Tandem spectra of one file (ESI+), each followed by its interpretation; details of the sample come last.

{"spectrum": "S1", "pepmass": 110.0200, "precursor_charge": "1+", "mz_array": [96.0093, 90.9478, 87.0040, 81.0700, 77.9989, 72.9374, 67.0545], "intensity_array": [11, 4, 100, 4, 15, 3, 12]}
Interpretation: Unassigned. It comes off at 5.9 min.

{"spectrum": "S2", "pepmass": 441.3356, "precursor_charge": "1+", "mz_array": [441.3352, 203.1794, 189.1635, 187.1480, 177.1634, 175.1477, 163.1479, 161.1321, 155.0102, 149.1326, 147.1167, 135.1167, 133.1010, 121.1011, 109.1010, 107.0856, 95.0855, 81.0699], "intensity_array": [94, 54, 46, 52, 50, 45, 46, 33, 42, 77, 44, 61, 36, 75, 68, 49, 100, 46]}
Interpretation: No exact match. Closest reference: Obeticholic acid, CCC1C(O)C2C3CCC(C(C)CCC(=O)O)C3(C)CCC2C2(C)CCC(O)CC12 ([M+H-2H2O]+ 385.3101), shifted by +56.0262 (+C3H4O). 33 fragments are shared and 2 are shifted. Ion formula C29H45O3+. The link is tentative. It comes off at 6.0 min.
Annotated peaks: 81.0699 = C6H9+; 95.0855 = C7H11+; 107.0856 = C8H11+; 109.1010 = C8H13+; 121.1011 = C9H13+; 133.1010 = C10H13+; 135.1167 = C10H15+; 147.1167 = C11H15+; 149.1326 = C11H17+; 161.1321 = C12H17+; 163.1479 = C12H19+; 175.1477 = C13H19+; 177.1634 = C13H21+; 187.1480 = C14H19+; 189.1635 = C14H21+; 203.1794 = C15H23+; 441.3352 = C29H45O3+ precursor

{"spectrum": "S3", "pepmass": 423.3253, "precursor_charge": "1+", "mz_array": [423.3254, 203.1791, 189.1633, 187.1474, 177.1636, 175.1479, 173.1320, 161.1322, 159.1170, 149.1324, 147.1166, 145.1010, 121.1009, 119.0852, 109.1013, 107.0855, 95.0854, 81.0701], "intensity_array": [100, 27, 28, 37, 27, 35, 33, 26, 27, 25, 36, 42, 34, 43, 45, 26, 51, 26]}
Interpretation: The ion is C29H43O2+. It comes off at 6.0 min.
Annotated peaks: 81.0701 = C6H9+; 95.0854 = C7H11+; 107.0855 = C8H11+; 109.1013 = C8H13+; 119.0852 = C9H11+; 121.1009 = C9H13+; 145.1010 = C11H13+; 147.1166 = C11H15+; 149.1324 = C11H17+; 159.1170 = C12H15+; 161.1322 = C12H17+; 173.1320 = C13H17+; 175.1479 = C13H19+; 177.1636 = C13H21+; 187.1474 = C14H19+; 189.1633 = C14H21+; 203.1791 = C15H23+; 423.3254 = C29H43O2+ precursor

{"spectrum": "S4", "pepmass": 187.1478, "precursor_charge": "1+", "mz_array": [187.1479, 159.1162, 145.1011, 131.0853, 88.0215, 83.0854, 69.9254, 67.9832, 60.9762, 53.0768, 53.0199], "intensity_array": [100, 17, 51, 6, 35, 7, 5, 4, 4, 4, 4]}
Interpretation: The ion is C14H19+. It comes off at 6.0 min.
Annotated peaks: 83.0854 = C6H11+ (C8H8 lost); 131.0853 = C10H11+ (C4H8 lost); 145.1011 = C11H13+ (C3H6 lost); 159.1162 = C12H15+ (C2H4 lost); 187.1479 = C14H19+ precursor

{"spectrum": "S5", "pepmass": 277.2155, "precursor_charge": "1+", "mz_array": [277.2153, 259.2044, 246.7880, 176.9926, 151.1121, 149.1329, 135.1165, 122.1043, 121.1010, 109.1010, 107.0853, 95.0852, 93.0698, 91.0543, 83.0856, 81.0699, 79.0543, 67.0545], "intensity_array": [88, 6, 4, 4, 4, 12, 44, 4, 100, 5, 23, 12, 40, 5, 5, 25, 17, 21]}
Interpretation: The ion is C18H29O2+. Class: Fatty Acyls. It comes off at 6.2 min.
Annotated peaks: 67.0545 = C5H7+; 79.0543 = C6H7+ (C12H22O2 lost); 81.0699 = C6H9+ (C12H20O2 lost); 83.0856 = C6H11+ (C12H18O2 lost); 91.0543 = C7H7+ (C11H22O2 lost); 93.0698 = C7H9+ (C11H20O2 lost); 95.0852 = C7H11+ (C11H18O2 lost); 107.0853 = C8H11+ (C10H18O2 lost); 109.1010 = C8H13+ (C10H16O2 lost); 121.1010 = C9H13+ (C9H16O2 lost); 135.1165 = C10H15+ (C8H14O2 lost); 149.1329 = C11H17+ (C7H12O2 lost); 259.2044 = C18H27O+ (H2O lost); 277.2153 = C18H29O2+ precursor

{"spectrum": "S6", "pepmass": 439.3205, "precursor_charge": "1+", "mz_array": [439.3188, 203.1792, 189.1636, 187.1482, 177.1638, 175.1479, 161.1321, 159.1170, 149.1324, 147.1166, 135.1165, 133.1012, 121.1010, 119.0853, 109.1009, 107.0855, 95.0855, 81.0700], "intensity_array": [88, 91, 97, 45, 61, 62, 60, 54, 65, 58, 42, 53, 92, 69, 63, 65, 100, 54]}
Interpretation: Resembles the [M+H]+ spectrum of 3-Hydroxy-11-ursen-28,13-olide (CC1CCC23CCC4(C)C5(C)CCC6C(C)(C)C(O)CCC6(C)C5C=CC4(OC2=O)C3C1C, m/z 455.3520); the precursor differs by -CH4. (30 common, 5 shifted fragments) That gives C29H42O3 ([M+H]+). The scaffold is a hypothesis. It comes off at 6.3 min.
Annotated peaks: 81.0700 = C6H9+; 95.0855 = C7H11+; 107.0855 = C8H11+; 109.1009 = C8H13+; 119.0853 = C9H11+; 121.1010 = C9H13+; 133.1012 = C10H13+; 135.1165 = C10H15+; 147.1166 = C11H15+; 149.1324 = C11H17+; 159.1170 = C12H15+; 161.1321 = C12H17+; 175.1479 = C13H19+; 177.1638 = C13H21+; 187.1482 = C14H19+; 189.1636 = C14H21+; 203.1792 = C15H23+; 439.3188 = C29H43O3+ precursor

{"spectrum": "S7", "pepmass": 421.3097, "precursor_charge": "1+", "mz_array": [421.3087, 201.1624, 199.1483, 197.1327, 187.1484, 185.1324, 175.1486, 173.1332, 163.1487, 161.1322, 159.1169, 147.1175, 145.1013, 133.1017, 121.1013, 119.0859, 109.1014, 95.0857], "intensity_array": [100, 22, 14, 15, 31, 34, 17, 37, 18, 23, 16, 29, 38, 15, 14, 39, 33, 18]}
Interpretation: The ion is C29H41O2+. It comes off at 6.3 min.
Annotated peaks: 95.0857 = C7H11+; 109.1014 = C8H13+; 119.0859 = C9H11+; 121.1013 = C9H13+; 133.1017 = C10H13+; 145.1013 = C11H13+; 147.1175 = C11H15+; 159.1169 = C12H15+; 161.1322 = C12H17+; 163.1487 = C12H19+; 173.1332 = C13H17+; 175.1486 = C13H19+; 185.1324 = C14H17+; 187.1484 = C14H19+; 197.1327 = C15H17+; 199.1483 = C15H19+; 421.3087 = C29H41O2+ precursor

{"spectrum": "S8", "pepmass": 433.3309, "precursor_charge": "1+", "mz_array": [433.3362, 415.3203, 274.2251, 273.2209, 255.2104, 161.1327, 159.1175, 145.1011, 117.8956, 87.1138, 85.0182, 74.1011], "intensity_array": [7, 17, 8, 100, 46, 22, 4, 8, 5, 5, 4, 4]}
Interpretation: The ion is C27H45O4+. It comes off at 6.3 min.
Annotated peaks: 145.1011 = C11H13+; 159.1175 = C12H15+; 161.1327 = C12H17+; 255.2104 = C19H27+ (C8H18O4 lost); 273.2209 = C19H29O+ (C8H16O3 lost); 415.3203 = C27H43O3+ (H2O lost)

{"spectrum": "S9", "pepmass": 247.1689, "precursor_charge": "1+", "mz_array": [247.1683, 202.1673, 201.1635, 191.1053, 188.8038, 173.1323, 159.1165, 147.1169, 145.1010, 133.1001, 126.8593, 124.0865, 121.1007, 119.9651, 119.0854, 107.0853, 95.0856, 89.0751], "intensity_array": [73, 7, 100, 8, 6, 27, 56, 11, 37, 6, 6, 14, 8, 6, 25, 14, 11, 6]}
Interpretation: The ion is C16H23O2+. It comes off at 6.5 min.
Structure candidates for C16H22O2 [M+H]+, most likely first: C=C1CCCC2(C)CC3OC(=O)C4(CC4)C3CC12: 19%; CC1=C2C3OC(=O)C(C)(C)C3CCC2(C)C=CC1: 3%; something else: 78%
Annotated peaks: 95.0856 = C7H11+ (C9H12O2 lost); 107.0853 = C8H11+ (C8H12O2 lost); 119.0854 = C9H11+ (C7H12O2 lost); 121.1007 = C9H13+ (C7H10O2 lost); 133.1001 = C10H13+ (C6H10O2 lost); 145.1010 = C11H13+ (C5H10O2 lost); 147.1169 = C11H15+ (C5H8O2 lost); 159.1165 = C12H15+ (C4H8O2 lost); 173.1323 = C13H17+ (C3H6O2 lost); 201.1635 = C15H21+ (CH2O2 lost); 247.1683 = C16H23O2+ precursor

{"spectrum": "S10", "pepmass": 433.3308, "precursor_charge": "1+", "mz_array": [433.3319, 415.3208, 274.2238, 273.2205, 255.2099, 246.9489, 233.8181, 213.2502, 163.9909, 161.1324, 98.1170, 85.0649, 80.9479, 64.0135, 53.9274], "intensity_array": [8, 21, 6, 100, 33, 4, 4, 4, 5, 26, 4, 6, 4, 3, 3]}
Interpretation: The ion is C27H45O4+. It comes off at 6.7 min.
Annotated peaks: 85.0649 = C5H9O+; 161.1324 = C12H17+; 255.2099 = C19H27+ (C8H18O4 lost); 273.2205 = C19H29O+ (C8H16O3 lost); 415.3208 = C27H43O3+ (H2O lost); 433.3319 = C27H45O4+ precursor

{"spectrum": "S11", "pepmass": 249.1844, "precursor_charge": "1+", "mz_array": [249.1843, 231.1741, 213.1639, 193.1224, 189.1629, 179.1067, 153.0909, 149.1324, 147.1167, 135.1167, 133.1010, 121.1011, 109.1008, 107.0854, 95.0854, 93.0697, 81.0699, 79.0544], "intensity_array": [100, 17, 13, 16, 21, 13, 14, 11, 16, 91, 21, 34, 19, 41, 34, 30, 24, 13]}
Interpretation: The ion is C16H25O2+. It comes off at 6.7 min.
Annotated peaks: 79.0544 = C6H7+ (C10H18O2 lost); 81.0699 = C6H9+ (C10H16O2 lost); 93.0697 = C7H9+ (C9H16O2 lost); 95.0854 = C7H11+ (C9H14O2 lost); 107.0854 = C8H11+ (C8H14O2 lost); 109.1008 = C8H13+ (C8H12O2 lost); 121.1011 = C9H13+ (C7H12O2 lost); 133.1010 = C10H13+ (C6H12O2 lost); 135.1167 = C10H15+ (C6H10O2 lost); 147.1167 = C11H15+ (C5H10O2 lost); 149.1324 = C11H17+ (C5H8O2 lost); 153.0909 = C9H13O2+ (C7H12 lost); 179.1067 = C11H15O2+ (C5H10 lost); 189.1629 = C14H21+ (C2H4O2 lost); 193.1224 = C12H17O2+ (C4H8 lost); 213.1639 = C16H21+ (2 H2O lost); 231.1741 = C16H23O+ (H2O lost); 249.1843 = C16H25O2+ precursor

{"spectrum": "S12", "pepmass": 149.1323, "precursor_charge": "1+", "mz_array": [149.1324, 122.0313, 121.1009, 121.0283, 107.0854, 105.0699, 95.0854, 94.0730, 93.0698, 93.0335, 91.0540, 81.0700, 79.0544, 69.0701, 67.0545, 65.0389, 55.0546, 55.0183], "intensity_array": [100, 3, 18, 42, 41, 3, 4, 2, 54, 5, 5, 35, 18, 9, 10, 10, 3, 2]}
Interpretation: The ion is C11H17+. It comes off at 6.7 min.
Annotated peaks: 55.0546 = C4H7+ (C7H10 lost); 65.0389 = C5H5+ (C6H12 lost); 67.0545 = C5H7+ (C6H10 lost); 69.0701 = C5H9+ (C6H8 lost); 79.0544 = C6H7+ (C5H10 lost); 81.0700 = C6H9+ (C5H8 lost); 91.0540 = C7H7+ (C4H10 lost); 93.0698 = C7H9+ (C4H8 lost); 95.0854 = C7H11+ (C4H6 lost); 105.0699 = C8H9+ (C3H8 lost); 107.0854 = C8H11+ (C3H6 lost); 121.1009 = C9H13+ (C2H4 lost); 149.1324 = C11H17+ precursor

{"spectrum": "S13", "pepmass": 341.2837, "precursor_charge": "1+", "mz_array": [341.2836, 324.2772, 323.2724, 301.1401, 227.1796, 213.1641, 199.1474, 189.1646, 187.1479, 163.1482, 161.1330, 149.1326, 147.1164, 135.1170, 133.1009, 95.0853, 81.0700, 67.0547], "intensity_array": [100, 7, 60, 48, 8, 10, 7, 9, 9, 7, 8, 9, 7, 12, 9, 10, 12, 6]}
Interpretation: The ion is C24H37O+. It comes off at 6.8 min.
Structure candidates, most likely first: C#CCC(C)C1CCC2C3CC=C4CC(O)CCC4(C)C3CCC12C as [M+H]+: 6%; CC(CCCO)C1CCC2C3C(=O)CC4CC(O)CCC4(C)C3CCC12C as [M+H-2H2O]+: 6%; Lithocholic acid, CC(CCC(=O)O)C1CCC2C3CCC4CC(O)CCC4(C)C3CCC12C as [M+H-2H2O]+: 5%; something else: 83%
Annotated peaks: 67.0547 = C5H7+; 81.0700 = C6H9+; 95.0853 = C7H11+; 133.1009 = C10H13+; 135.1170 = C10H15+; 147.1164 = C11H15+ (C13H22O lost); 149.1326 = C11H17+ (C13H20O lost); 161.1330 = C12H17+ (C12H20O lost); 163.1482 = C12H19+ (C12H18O lost); 187.1479 = C14H19+ (C10H18O lost); 189.1646 = C14H21+ (C10H16O lost); 199.1474 = C15H19+ (C9H18O lost); 213.1641 = C16H21+ (C8H16O lost); 227.1796 = C17H23+ (C7H14O lost); 323.2724 = C24H35+ (H2O lost); 341.2836 = C24H37O+ precursor

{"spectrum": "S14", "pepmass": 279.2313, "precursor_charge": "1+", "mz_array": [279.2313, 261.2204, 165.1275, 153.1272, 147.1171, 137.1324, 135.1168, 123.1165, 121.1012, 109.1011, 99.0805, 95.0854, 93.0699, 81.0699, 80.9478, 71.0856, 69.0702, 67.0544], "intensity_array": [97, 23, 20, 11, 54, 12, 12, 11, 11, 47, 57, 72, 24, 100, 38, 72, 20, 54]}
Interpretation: The ion is C18H31O2+. Class: Fatty Acyls. It comes off at 6.8 min.
Annotated peaks: 67.0544 = C5H7+; 69.0702 = C5H9+; 71.0856 = C5H11+; 81.0699 = C6H9+ (C12H22O2 lost); 93.0699 = C7H9+ (C11H22O2 lost); 95.0854 = C7H11+ (C11H20O2 lost); 99.0805 = C6H11O+ (C12H20O lost); 109.1011 = C8H13+ (C10H18O2 lost); 121.1012 = C9H13+ (C9H18O2 lost); 123.1165 = C9H15+ (C9H16O2 lost); 135.1168 = C10H15+ (C8H16O2 lost); 137.1324 = C10H17+ (C8H14O2 lost); 147.1171 = C11H15+ (C7H16O2 lost); 153.1272 = C10H17O+ (C8H14O lost); 165.1275 = C11H17O+ (C7H14O lost); 261.2204 = C18H29O+ (H2O lost); 279.2313 = C18H31O2+ precursor

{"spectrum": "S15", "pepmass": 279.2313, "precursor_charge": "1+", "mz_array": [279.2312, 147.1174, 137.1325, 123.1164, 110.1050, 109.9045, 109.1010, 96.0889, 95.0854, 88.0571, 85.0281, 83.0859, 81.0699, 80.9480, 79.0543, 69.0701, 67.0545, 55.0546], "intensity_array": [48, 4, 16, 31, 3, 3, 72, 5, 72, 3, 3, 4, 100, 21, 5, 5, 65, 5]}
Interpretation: The ion is C18H31O2+. It comes off at 7.5 min.
Annotated peaks: 55.0546 = C4H7+; 67.0545 = C5H7+; 69.0701 = C5H9+; 79.0543 = C6H7+; 81.0699 = C6H9+ (C12H22O2 lost); 95.0854 = C7H11+ (C11H20O2 lost); 109.1010 = C8H13+ (C10H18O2 lost); 123.1164 = C9H15+ (C9H16O2 lost); 137.1325 = C10H17+ (C8H14O2 lost); 279.2312 = C18H31O2+ precursor

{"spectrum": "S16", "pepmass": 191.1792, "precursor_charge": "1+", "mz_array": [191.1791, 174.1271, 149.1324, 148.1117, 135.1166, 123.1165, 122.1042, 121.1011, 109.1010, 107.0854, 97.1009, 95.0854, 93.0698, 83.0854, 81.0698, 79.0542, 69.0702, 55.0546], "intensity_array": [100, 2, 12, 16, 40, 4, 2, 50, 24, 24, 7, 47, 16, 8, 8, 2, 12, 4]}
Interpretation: The ion is C14H23+. It comes off at 7.5 min.
Annotated peaks: 55.0546 = C4H7+ (C10H16 lost); 69.0702 = C5H9+ (C9H14 lost); 81.0698 = C6H9+ (C8H14 lost); 83.0854 = C6H11+ (C8H12 lost); 93.0698 = C7H9+ (C7H14 lost); 95.0854 = C7H11+ (C7H12 lost); 97.1009 = C7H13+ (C7H10 lost); 107.0854 = C8H11+ (C6H12 lost); 109.1010 = C8H13+ (C6H10 lost); 121.1011 = C9H13+ (C5H10 lost); 123.1165 = C9H15+ (C5H8 lost); 135.1166 = C10H15+ (C4H8 lost); 149.1324 = C11H17+ (C3H6 lost); 191.1791 = C14H23+ precursor

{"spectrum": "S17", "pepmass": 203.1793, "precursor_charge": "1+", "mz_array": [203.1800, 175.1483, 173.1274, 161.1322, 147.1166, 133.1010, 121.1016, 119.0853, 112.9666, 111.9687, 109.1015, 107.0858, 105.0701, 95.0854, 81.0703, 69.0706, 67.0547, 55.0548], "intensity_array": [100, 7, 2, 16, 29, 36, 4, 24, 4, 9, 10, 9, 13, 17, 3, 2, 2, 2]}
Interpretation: The ion is C15H23+. It comes off at 7.5 min.
Annotated peaks: 55.0548 = C4H7+ (C11H16 lost); 67.0547 = C5H7+ (C10H16 lost); 69.0706 = C5H9+ (C10H14 lost); 81.0703 = C6H9+ (C9H14 lost); 95.0854 = C7H11+ (C8H12 lost); 105.0701 = C8H9+ (C7H14 lost); 107.0858 = C8H11+ (C7H12 lost); 109.1015 = C8H13+ (C7H10 lost); 119.0853 = C9H11+ (C6H12 lost); 121.1016 = C9H13+ (C6H10 lost); 133.1010 = C10H13+ (C5H10 lost); 147.1166 = C11H15+ (C4H8 lost); 161.1322 = C12H17+ (C3H6 lost); 175.1483 = C13H19+ (C2H4 lost); 203.1800 = C15H23+ precursor

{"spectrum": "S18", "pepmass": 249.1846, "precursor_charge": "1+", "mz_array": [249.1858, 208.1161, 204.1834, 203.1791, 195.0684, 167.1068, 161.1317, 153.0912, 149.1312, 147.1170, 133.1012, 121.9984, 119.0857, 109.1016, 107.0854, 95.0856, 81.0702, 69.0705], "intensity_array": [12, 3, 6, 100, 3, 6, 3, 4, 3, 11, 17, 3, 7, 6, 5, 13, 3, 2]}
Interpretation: Likely formula C16H24O2 ([M+H]+, ion C16H25O2+). It comes off at 7.5 min.
Structure candidates for C16H24O2 [M+H]+, most likely first: CC1(C)CCCC2(C)C3CCOC(=O)C3=CCC12: 6%; CC1=CCC2C(C)(C)CCCC23C(=O)OCCC13: 4%; CC(C)C1CCC2(C)C(C)CC=C3C(=O)OC1C32: 3%; something else: 87%
Annotated peaks: 95.0856 = C7H11+ (C9H14O2 lost); 107.0854 = C8H11+ (C8H14O2 lost); 109.1016 = C8H13+ (C8H12O2 lost); 119.0857 = C9H11+ (C7H14O2 lost); 133.1012 = C10H13+ (C6H12O2 lost); 147.1170 = C11H15+ (C5H10O2 lost); 167.1068 = C10H15O2+ (C6H10 lost); 203.1791 = C15H23+ (CH2O2 lost); 249.1858 = C16H25O2+ precursor

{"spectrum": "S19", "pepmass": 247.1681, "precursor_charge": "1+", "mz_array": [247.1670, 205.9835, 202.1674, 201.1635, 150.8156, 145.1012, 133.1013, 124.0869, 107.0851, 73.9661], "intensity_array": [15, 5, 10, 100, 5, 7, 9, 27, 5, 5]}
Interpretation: Likely formula C16H22O2 ([M+H]+, ion C16H23O2+). It comes off at 7.6 min.
Structure candidates for C16H22O2 [M+H]+, most likely first: 2-[4-[(1R,2R)-2-methylcyclohexyl]phenyl]propanoic acid, CC(C(=O)O)c1ccc(C2CCCCC2C)cc1: 12%; something else: 88%
Annotated peaks: 107.0851 = C8H11+ (C8H12O2 lost); 133.1013 = C10H13+ (C6H10O2 lost); 145.1012 = C11H13+ (C5H10O2 lost); 201.1635 = C15H21+ (CH2O2 lost); 247.1670 = C16H23O2+ precursor

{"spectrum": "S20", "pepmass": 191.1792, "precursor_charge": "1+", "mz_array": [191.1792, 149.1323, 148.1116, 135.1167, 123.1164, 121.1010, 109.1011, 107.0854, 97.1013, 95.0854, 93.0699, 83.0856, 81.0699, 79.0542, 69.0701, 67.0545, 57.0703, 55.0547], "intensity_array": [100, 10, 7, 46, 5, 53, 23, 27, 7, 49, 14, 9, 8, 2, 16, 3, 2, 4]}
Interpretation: The ion is C14H23+. It comes off at 7.7 min.
Annotated peaks: 55.0547 = C4H7+ (C10H16 lost); 57.0703 = C4H9+ (C10H14 lost); 67.0545 = C5H7+ (C9H16 lost); 69.0701 = C5H9+ (C9H14 lost); 79.0542 = C6H7+ (C8H16 lost); 81.0699 = C6H9+ (C8H14 lost); 83.0856 = C6H11+ (C8H12 lost); 93.0699 = C7H9+ (C7H14 lost); 95.0854 = C7H11+ (C7H12 lost); 97.1013 = C7H13+ (C7H10 lost); 107.0854 = C8H11+ (C6H12 lost); 109.1011 = C8H13+ (C6H10 lost); 121.1010 = C9H13+ (C5H10 lost); 123.1164 = C9H15+ (C5H8 lost); 135.1167 = C10H15+ (C4H8 lost); 149.1323 = C11H17+ (C3H6 lost); 191.1792 = C14H23+ precursor

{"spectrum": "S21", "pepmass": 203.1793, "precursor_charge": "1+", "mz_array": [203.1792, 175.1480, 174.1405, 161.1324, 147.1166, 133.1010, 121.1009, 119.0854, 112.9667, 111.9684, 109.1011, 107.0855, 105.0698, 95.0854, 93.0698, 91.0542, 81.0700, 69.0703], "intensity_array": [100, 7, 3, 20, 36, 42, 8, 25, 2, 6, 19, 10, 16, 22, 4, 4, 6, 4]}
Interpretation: The ion is C15H23+. It comes off at 7.7 min.
Annotated peaks: 69.0703 = C5H9+ (C10H14 lost); 81.0700 = C6H9+ (C9H14 lost); 91.0542 = C7H7+ (C8H16 lost); 93.0698 = C7H9+ (C8H14 lost); 95.0854 = C7H11+ (C8H12 lost); 105.0698 = C8H9+ (C7H14 lost); 107.0855 = C8H11+ (C7H12 lost); 109.1011 = C8H13+ (C7H10 lost); 119.0854 = C9H11+ (C6H12 lost); 121.1009 = C9H13+ (C6H10 lost); 133.1010 = C10H13+ (C5H10 lost); 147.1166 = C11H15+ (C4H8 lost); 161.1324 = C12H17+ (C3H6 lost); 175.1480 = C13H19+ (C2H4 lost); 203.1792 = C15H23+ precursor

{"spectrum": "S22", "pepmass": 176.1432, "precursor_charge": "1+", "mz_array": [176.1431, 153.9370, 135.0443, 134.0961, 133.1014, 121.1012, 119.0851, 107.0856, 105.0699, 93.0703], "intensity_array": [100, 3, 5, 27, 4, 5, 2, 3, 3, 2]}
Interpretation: The ion is C12H18N+. It comes off at 7.7 min.
Annotated peaks: 93.0703 = C7H9+ (C5H9N lost); 105.0699 = C8H9+ (C4H9N lost); 107.0856 = C8H11+ (C4H7N lost); 119.0851 = C9H11+ (C3H7N lost); 121.1012 = C9H13+ (C3H5N lost); 133.1014 = C10H13+ (C2H5N lost); 134.0961 = C9H12N+ (C3H6 lost); 176.1431 = C12H18N+ precursor

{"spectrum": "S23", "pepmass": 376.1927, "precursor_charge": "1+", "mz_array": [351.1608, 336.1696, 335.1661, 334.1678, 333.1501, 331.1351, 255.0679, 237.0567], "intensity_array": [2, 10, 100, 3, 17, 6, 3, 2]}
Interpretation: Not annotated. It comes off at 7.9 min.

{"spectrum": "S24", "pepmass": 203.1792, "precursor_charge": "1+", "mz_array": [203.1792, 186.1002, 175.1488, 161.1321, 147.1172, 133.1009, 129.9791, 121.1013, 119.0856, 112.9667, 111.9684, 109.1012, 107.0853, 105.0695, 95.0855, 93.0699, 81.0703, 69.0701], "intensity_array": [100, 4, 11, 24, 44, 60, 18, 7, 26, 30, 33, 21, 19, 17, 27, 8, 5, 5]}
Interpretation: The ion is C15H23+. It comes off at 8.0 min.
Annotated peaks: 69.0701 = C5H9+ (C10H14 lost); 81.0703 = C6H9+ (C9H14 lost); 93.0699 = C7H9+ (C8H14 lost); 95.0855 = C7H11+ (C8H12 lost); 105.0695 = C8H9+ (C7H14 lost); 107.0853 = C8H11+ (C7H12 lost); 109.1012 = C8H13+ (C7H10 lost); 119.0856 = C9H11+ (C6H12 lost); 121.1013 = C9H13+ (C6H10 lost); 133.1009 = C10H13+ (C5H10 lost); 147.1172 = C11H15+ (C4H8 lost); 161.1321 = C12H17+ (C3H6 lost); 175.1488 = C13H19+ (C2H4 lost); 203.1792 = C15H23+ precursor

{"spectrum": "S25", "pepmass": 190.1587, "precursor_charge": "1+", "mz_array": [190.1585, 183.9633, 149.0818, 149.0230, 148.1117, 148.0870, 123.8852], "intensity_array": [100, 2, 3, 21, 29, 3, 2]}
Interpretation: The ion is C13H20N+. It comes off at 8.2 min.
Structure candidates for C13H19N [M+H]+, most likely first: 3,3-dimethyl-6-propan-2-yl-1,2-dihydroindole, CC(C)c1ccc2c(c1)NCC2(C)C: 4%; 2-methyl-8-propan-2-yl-1,2,3,4-tetrahydroquinoline, CC1CCc2cccc(C(C)C)c2N1: 4%; 3,3-dimethyl-7-propan-2-yl-1,2-dihydroindole, CC(C)c1cccc2c1NCC2(C)C: 4%; something else: 88%
Annotated peaks: 148.1117 = C10H14N+ (C3H6 lost); 190.1585 = C13H20N+ precursor

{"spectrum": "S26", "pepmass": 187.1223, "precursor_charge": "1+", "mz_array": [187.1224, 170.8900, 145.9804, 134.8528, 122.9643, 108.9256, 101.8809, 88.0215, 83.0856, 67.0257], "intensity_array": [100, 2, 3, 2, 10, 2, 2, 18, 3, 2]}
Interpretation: No confident match or formula. It comes off at 8.3 min.

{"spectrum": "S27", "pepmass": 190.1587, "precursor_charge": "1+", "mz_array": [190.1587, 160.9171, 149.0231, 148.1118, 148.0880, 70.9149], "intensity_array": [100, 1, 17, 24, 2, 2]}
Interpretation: The ion is C13H20N+. It comes off at 8.4 min.
Structure candidates for C13H19N [M+H]+, most likely first: 3,3-dimethyl-6-propan-2-yl-1,2-dihydroindole, CC(C)c1ccc2c(c1)NCC2(C)C: 4%; 2-methyl-8-propan-2-yl-1,2,3,4-tetrahydroquinoline, CC1CCc2cccc(C(C)C)c2N1: 4%; 3,3-dimethyl-7-propan-2-yl-1,2-dihydroindole, CC(C)c1cccc2c1NCC2(C)C: 4%; something else: 88%
Annotated peaks: 148.1118 = C10H14N+ (C3H6 lost); 190.1587 = C13H20N+ precursor

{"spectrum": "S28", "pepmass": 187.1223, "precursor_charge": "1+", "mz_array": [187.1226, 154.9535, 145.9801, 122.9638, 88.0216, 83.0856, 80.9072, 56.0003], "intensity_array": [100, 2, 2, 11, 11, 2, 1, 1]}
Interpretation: Unknown. It comes off at 8.5 min.

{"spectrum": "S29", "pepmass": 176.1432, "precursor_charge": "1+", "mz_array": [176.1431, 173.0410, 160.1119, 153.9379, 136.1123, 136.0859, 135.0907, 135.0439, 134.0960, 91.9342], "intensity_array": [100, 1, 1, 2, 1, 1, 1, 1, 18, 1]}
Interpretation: The ion is C12H18N+. It comes off at 8.8 min.
Annotated peaks: 134.0960 = C9H12N+ (C3H6 lost); 136.1123 = C9H14N+ (C3H4 lost); 160.1119 = C11H14N+ (CH4 lost); 176.1431 = C12H18N+ precursor

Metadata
Sample origin: Rattus
Mass spectrometer: Q Exactive
Preparation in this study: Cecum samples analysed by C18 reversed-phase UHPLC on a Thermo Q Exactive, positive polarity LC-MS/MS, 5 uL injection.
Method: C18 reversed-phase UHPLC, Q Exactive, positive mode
Material: cecum
Project: SEED - Rat Cecum
Keywords: SEED, CMI, rat, cecum
Repository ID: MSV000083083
